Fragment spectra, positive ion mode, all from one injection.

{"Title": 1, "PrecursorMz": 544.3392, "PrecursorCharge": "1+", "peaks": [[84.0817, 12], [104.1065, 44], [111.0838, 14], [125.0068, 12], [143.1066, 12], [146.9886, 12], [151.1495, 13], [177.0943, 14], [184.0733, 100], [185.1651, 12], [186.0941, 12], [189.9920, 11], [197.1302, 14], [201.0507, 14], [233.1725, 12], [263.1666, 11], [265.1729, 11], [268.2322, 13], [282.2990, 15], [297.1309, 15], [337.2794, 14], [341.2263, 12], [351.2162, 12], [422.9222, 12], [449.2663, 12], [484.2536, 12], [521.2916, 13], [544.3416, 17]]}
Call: [M+H]+ of LPC 20:4, C28H50NO7P (rule-based lipid annotation). tR 378 s.
Peaks: 84.0817: C5H10N+; 104.1065: C5H14NO+; 143.1066: C8H15O2+; 184.0733: C5H15NO4P+; 197.1302: C8H22O3P+; 201.0507: C5H14O6P+; 263.1666: C19H21N+•; 449.2663: C22H42O7P+ (loss of C6H9N)

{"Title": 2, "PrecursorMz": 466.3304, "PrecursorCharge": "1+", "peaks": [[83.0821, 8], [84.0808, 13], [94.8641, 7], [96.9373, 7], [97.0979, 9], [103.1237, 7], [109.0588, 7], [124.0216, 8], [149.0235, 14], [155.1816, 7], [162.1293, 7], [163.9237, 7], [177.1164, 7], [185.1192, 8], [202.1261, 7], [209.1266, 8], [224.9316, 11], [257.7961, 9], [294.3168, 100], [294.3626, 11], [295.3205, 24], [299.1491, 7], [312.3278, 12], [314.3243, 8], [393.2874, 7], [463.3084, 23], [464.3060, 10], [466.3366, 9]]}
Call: Composition C23H49NO6P+; not identified further. Likely class: Glycerophospholipids. tR 449 s.
Peaks: 84.0808: C5H10N+; 149.0235: C8H5O3+; 294.3168: C20H40N+; 312.3278: C20H42NO+

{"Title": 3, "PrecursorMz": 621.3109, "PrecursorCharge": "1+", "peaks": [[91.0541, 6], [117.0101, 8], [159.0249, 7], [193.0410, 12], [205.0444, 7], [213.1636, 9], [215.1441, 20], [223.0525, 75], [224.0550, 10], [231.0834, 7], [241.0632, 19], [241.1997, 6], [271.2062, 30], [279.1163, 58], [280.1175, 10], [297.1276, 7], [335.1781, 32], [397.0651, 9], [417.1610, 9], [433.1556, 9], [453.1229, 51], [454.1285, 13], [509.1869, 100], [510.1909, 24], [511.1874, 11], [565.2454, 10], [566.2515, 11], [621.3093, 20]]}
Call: Likely formula C33H50O7P2 ([M+H]+, ion C33H51O7P2+). tR 589 s.
Ranked candidates for C33H50O7P2 [M+H]+: CC(C)(C)c1ccc(OP2OCC3(CO2)COP(=O)(Oc2ccc(C(C)(C)C)cc2C(C)(C)C)OC3)c(C(C)(C)C)c1 30%; CC(C)(C)c1ccc(OP2(=O)OCC3(CO2)COP(=O)(c2ccc(C(C)(C)C)cc2C(C)(C)C)OC3)c(C(C)(C)C)c1 (in silico) 4%; something else 66%
Peaks: 91.0541: C7H7+; 213.1636: C16H21+; 215.1441: C15H19O+; 271.2062: C19H27O+; 279.1163: C22H15+; 297.1276: C22H17O+; 417.1610: C19H31O6P2+; 433.1556: C19H31O7P2+; 453.1229: C21H27O7P2+; 509.1869: C25H35O7P2+; 565.2454: C29H43O7P2+ (loss of C4H8); 566.2515: C29H44O7P2+•; 621.3093: precursor

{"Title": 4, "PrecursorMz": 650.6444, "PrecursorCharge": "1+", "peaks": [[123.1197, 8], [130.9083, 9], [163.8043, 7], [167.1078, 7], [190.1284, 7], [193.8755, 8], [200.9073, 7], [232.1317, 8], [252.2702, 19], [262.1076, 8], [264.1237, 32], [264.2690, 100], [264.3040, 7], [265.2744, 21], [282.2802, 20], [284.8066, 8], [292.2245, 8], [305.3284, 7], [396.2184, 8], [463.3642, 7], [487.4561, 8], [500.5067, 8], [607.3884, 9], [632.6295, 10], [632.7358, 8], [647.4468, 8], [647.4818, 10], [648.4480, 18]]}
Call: Head-group and chain ions give ceramide: Cer 18:1;O2/24:0, C42H83NO3, [M+H]+. tR 715 s.
Peaks: 264.2690: C18H34N+; 282.2802: C18H36NO+; 632.6295: C42H82NO2+ (loss of H2O)

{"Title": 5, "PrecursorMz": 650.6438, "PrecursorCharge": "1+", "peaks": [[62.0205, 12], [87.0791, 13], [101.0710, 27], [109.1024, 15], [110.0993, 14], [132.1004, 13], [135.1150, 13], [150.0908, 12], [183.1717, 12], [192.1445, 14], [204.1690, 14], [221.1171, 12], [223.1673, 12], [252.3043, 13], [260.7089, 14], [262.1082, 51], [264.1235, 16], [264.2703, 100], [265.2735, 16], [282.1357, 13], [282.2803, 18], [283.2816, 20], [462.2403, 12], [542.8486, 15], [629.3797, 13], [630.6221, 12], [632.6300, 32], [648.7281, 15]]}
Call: Lipid: Cer 18:1;O2/24:0 (C42H83NO3, [M+H]+). tR 720 s.
Peaks: 150.0908: C9H12NO+; 282.2803: C18H36NO+; 632.6300: C42H82NO2+ (loss of H2O)

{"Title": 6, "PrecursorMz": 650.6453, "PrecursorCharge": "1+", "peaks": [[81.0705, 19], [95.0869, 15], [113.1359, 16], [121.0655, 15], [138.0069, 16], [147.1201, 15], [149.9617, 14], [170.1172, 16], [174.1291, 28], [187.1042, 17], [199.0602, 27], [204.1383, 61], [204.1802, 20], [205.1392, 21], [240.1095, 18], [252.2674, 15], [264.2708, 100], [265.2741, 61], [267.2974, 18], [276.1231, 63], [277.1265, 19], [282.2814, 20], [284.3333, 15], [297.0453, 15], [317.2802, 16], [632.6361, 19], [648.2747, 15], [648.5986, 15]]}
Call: [M+H]+ of Cer 18:1;O2/24:0, C42H83NO3 (rule-based lipid annotation). tR 722 s.
Peaks: 81.0705: C6H9+; 121.0655: C8H9O+; 170.1172: C9H16NO2+; 252.2674: C17H34N+; 632.6361: C42H82NO2+ (loss of H2O)

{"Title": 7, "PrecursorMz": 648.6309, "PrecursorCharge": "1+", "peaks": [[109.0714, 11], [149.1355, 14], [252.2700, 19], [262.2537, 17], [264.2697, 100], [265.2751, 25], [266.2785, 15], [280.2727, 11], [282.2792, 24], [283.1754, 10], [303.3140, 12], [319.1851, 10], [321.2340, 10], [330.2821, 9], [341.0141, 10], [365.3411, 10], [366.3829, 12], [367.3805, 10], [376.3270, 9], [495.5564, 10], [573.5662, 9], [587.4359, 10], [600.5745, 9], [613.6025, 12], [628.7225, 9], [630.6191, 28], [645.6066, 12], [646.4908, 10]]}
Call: [M+H]+ of Cer 18:1;O2/24:1, C42H81NO3 (rule-based lipid annotation). Double-bond positions are not determined. tR 757 s.
Peaks: 252.2700: C17H34N+; 262.2537: C18H32N+; 264.2697: C18H34N+; 282.2792: C18H36NO+; 365.3411: C24H45O2+; 600.5745: C40H74NO2+ (loss of C2H8O); 630.6191: C42H80NO2+ (loss of H2O)

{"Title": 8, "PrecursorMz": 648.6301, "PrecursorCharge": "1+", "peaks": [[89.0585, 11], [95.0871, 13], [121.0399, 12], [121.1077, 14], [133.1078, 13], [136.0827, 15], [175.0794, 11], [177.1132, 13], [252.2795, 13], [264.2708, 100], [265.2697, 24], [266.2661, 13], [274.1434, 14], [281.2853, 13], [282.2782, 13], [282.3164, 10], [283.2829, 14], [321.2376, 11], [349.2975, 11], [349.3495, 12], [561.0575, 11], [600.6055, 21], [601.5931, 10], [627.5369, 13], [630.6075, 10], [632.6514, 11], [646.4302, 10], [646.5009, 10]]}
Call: ceramide; Cer 18:1;O2/24:1; C42H81NO3; [M+H]+. tR 759 s.
Peaks: 281.2853: C19H37O+; 282.2782: C18H36NO+; 282.3164: C19H40N+; 349.2975: C22H39NO2+•; 600.6055: C41H78NO+ (loss of CH4O2); 601.5931: C41H77O2+ (loss of CH5NO)

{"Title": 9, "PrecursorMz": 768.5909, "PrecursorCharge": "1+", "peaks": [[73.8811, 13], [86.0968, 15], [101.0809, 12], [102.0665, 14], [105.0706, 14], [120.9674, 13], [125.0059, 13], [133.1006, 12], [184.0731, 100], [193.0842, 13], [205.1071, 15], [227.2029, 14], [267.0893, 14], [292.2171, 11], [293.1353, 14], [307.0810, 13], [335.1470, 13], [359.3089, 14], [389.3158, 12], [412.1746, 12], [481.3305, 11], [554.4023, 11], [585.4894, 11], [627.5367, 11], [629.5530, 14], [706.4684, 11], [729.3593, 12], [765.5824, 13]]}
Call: Level 3: PC O-36:4 | C44H82NO7P | [M+H]+. tR 762 s.
Peaks: 86.0968: C5H12N+; 105.0706: C8H9+; 120.9674: C2H2O4P+; 133.1006: C10H13+; 184.0731: C5H15NO4P+; 389.3158: C22H46O3P+; 627.5367: C41H71O4+; 629.5530: C41H73O4+

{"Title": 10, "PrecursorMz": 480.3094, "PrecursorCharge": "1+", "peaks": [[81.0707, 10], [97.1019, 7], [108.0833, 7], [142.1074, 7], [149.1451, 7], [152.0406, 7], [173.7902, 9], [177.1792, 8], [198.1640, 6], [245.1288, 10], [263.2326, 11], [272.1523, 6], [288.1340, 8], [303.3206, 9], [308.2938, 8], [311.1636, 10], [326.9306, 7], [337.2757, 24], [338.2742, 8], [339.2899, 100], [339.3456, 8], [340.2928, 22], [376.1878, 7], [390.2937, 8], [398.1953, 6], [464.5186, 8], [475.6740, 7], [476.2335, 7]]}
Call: [M+H]+ of LPE 18:1, C23H46NO7P (rule-based lipid annotation). The chain is known only by its carbons and double bonds. tR 794 s.
Peaks: 81.0707: C6H9+; 97.1019: C7H13+; 245.1288: C12H22O3P+; 308.2938: C20H38NO+; 339.2899: C21H39O3+

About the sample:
Source given for the study: Pseudomonas aeruginosa group
MS platform: maXis
Health: cystic fibrosis
Material: sputum (uncultured)
Project: WinCF pH Experiments
Keywords: cystic fibrosis
